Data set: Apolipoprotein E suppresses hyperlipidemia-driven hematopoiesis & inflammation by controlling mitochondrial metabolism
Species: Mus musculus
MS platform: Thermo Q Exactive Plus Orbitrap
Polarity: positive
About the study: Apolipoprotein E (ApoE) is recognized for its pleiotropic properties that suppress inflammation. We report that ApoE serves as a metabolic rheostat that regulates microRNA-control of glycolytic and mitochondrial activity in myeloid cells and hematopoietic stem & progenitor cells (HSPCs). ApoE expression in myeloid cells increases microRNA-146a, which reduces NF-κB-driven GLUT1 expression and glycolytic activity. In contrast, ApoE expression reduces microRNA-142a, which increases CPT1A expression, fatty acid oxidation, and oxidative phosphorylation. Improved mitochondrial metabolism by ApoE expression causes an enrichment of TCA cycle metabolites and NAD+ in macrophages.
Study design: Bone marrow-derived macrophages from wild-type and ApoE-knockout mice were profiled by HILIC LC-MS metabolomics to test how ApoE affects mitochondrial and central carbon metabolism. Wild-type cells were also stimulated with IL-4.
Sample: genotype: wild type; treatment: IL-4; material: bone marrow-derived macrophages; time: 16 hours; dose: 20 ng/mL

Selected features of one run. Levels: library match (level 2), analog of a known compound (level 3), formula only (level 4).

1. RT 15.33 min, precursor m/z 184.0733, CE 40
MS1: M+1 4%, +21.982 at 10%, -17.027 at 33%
60.0810:20[C3H10N+] 71.0730:5 86.0965:100[C5H12N+ (H3PO4 lost)] 98.9839:5[H4O4P+ (C5H11N lost)] 104.1072:4 119.0191:6 124.9999:82[C2H6O4P+ (C3H9N lost)] 143.0363:5 161.0468:6 184.0733:84[C5H15NO4P+ (precursor)]
Best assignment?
Composition C5H15NO4P+; not identified further. Estimated probability 1.00.

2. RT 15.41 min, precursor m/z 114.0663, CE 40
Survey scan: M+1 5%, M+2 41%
73.0197:1 77.9638:1 86.0714:16[C3H8N3+ (CO lost)] 110.9145:1 112.1039:1 114.0663:100[C4H8N3O+ (precursor)]
Which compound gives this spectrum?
Composition C4H8N3O+; not identified further. Possibly formed in the source. Estimated probability 1.00.

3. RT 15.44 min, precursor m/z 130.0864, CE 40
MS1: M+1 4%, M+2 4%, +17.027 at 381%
69.0701:7[C5H9+ (CH3NO2 lost)] 86.0965:100[C5H12N+ (CO2 lost)] 90.0551:4
Best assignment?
Composition C6H12NO2+; not identified further. Estimated probability 1.00.

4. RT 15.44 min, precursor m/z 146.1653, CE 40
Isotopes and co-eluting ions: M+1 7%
72.0809:100[C4H10N+ (C3H10N2 lost)] 75.0917:6[C3H11N2+ (C4H9N lost)] 81.0336:7 84.0809:18 100.0756:5 110.0599:5 112.1121:25 128.0707:6 129.1385:13[C7H17N2+ (NH3 lost)] 146.1652:9[C7H20N3+ (precursor)]
Annotation?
Putatively spermidine (C7H19N3, [M+H]+): NCCCCNCCCN

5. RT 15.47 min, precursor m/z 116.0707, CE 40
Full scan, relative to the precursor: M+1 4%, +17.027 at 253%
70.0653:100[C4H8N+ (CH2O2 lost)] 116.0707:29[C5H10NO2+ (precursor)]
Annotation?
Composition C5H10NO2+; not identified further. Likely class: Carboxylic acids and derivatives. Possibly formed in the source. Estimated probability 1.00.

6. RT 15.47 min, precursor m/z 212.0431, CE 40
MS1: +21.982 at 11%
87.0554:9[C3H7N2O+] 89.0598:20 90.0550:100[C3H8NO2+] 91.0543:8 108.0807:25 114.0665:47[C4H8N3O+ (H3PO4 lost)] 122.9955:32 123.9797:24[CH3NO4P+ (C3H8N2O lost)] 133.0862:8 212.0430:11[C4H11N3O5P+ (precursor)]
Best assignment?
Tentative: Phosphocreatine (C4H10N3O5P, [M+H]+), OP(=O)(O)NC(=N)N(C)CC(=O)O, or a close isomer. (Organic acids and derivatives > Carboxylic acids and derivatives)

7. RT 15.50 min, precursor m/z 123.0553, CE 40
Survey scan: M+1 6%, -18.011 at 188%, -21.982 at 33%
78.0337:1[C5H4N+ (CH3NO lost)] 80.0496:11[C5H6N+ (HNCO lost)] 96.0445:2[C5H6NO+ (HCN lost)] 105.0742:1 106.0291:1[C6H4NO+ (NH3 lost)] 107.0290:1 123.0554:100[C6H7N2O+ (precursor)]
What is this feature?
C6H6N2O, seen as [M+H]+; assigned to Nicotinamide, NC(=O)c1cccnc1. Likely class: Pyridines and derivatives. Estimated probability 0.92.
Candidates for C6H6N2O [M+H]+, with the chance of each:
0.92 Nicotinamide, NC(=O)c1cccnc1
0.08 none of these

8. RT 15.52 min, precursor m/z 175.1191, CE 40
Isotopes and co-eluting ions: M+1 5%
60.0559:36 70.0653:74[C4H8N+] 84.0809:100[C5H10N+ (CH5N3O2 lost)] 98.0600:7[C5H8NO+ (CH7N3O lost)] 116.0707:43[C5H10NO2+ (CH5N3 lost)] 130.0863:45 130.0974:13[C5H12N3O+ (CH3NO lost)] 130.1228:13 158.0926:7[C6H12N3O2+ (NH3 lost)] 175.1194:18[C6H15N4O2+ (precursor)]
What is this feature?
C6H14N4O2, seen as [M+H]+; assigned to Arginine, NC(N)=NCCCC(N)C(=O)O. Estimated probability 0.92.
Candidates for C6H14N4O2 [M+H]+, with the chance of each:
0.92 Arginine, NC(N)=NCCCC(N)C(=O)O
0.08 none of these

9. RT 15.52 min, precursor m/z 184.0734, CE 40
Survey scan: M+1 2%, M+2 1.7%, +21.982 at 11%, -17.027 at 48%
60.0811:21[C3H10N+] 86.0965:100[C5H12N+ (H3PO4 lost)] 98.9842:6[H4O4P+ (C5H11N lost)] 119.0190:8 124.9999:86[C2H6O4P+ (C3H9N lost)] 143.0369:4 161.0466:5 184.0735:87[C5H15NO4P+ (precursor)]
Best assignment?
Composition C5H15NO4P+; not identified further. Estimated probability 1.00.

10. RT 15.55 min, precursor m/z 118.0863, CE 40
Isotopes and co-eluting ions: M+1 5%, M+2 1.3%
55.0546:8[C4H7+ (CH5NO2 lost)] 72.0809:100[C4H10N+ (CH2O2 lost)]
Which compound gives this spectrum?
Composition C5H12NO2+; not identified further. Likely class: Carboxylic acids and derivatives. Estimated probability 1.00.

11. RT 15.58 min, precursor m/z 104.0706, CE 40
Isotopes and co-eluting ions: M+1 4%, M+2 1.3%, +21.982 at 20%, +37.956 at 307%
56.0497:14[C3H6N+ (CH4O2 lost)] 57.0338:8[C3H5O+ (CH5NO lost)] 58.0655:73[C3H8N+ (CH2O2 lost)] 60.0810:14[C3H10N+ (CO2 lost)] 62.0604:8[C2H8NO+ (C2H2O lost)] 69.0335:18[C4H5O+ (H2O + NH3 lost)] 86.0554:8 86.0601:58[C4H8NO+ (H2O lost)] 87.0441:100[C4H7O2+ (NH3 lost)] 104.0707:30[C4H10NO2+ (precursor)]
What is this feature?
Ion C4H10NO2+, likely [M+H]+ of C4H9NO2; structure open. Estimated probability 0.85.
Candidates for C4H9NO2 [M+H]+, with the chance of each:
0.28 gamma-Aminobutyric acid, NCCCC(=O)O
0.04 3-Aminobutanoic acid, CC(N)CC(=O)O
0.68 none of these

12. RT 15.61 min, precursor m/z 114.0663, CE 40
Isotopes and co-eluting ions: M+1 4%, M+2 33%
86.0713:12[C3H8N3+ (CO lost)] 104.0814:1 114.0663:100[C4H8N3O+ (precursor)]
Identity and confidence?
Composition C4H8N3O+; not identified further. Possibly formed in the source. Estimated probability 1.00.
